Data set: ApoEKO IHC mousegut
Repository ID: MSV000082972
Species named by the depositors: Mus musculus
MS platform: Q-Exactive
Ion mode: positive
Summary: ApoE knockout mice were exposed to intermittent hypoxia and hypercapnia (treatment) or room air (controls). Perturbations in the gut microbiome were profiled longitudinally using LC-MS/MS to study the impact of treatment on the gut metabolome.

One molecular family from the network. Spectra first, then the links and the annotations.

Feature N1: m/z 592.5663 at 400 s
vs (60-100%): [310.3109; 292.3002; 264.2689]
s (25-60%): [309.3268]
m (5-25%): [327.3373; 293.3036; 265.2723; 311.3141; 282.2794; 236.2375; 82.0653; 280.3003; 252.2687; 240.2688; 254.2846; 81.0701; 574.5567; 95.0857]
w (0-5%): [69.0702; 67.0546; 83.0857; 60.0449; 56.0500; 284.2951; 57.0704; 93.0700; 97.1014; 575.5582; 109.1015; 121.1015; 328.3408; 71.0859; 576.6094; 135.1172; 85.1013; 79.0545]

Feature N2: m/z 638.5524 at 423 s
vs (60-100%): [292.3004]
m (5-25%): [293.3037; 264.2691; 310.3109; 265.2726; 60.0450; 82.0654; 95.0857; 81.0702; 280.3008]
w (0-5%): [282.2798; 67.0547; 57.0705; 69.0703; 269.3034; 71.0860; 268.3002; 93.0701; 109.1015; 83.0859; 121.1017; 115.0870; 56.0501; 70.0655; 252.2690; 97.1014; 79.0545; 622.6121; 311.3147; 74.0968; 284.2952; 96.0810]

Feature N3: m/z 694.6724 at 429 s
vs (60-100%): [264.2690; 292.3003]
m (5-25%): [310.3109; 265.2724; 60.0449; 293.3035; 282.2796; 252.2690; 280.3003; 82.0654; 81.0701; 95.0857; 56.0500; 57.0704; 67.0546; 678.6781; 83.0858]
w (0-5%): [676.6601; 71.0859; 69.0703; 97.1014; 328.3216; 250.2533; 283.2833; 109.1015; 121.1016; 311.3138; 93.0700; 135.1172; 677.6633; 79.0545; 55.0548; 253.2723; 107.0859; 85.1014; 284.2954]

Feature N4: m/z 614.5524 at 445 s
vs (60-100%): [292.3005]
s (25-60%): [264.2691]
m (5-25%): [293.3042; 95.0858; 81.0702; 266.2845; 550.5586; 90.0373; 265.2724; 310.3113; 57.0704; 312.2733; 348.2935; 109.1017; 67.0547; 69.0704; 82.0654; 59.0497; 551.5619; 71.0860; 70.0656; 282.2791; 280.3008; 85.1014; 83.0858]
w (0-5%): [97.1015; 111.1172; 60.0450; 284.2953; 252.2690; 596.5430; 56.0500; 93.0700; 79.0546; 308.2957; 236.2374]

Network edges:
N2 to N3: +56.1199, +C2H16O
N1 to N3: +102.1060, +C6H14O
N4 to N3: +80.1199, +C4H16O

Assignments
N3: Ion C44H88NO4+, likely [M+H]+ of C44H87NO4; structure open. Likely class: Sphingolipids.
N2: Best formula C42H71NO3 as [M+H]+; not identified further.
N1: ceramide; Cer 38:2;O2; C38H73NO3; [M+H]+.
N4: C40H72NO3+ fits the precursor and fragments; [M+H]+ of C40H71NO3. Structure not assigned.
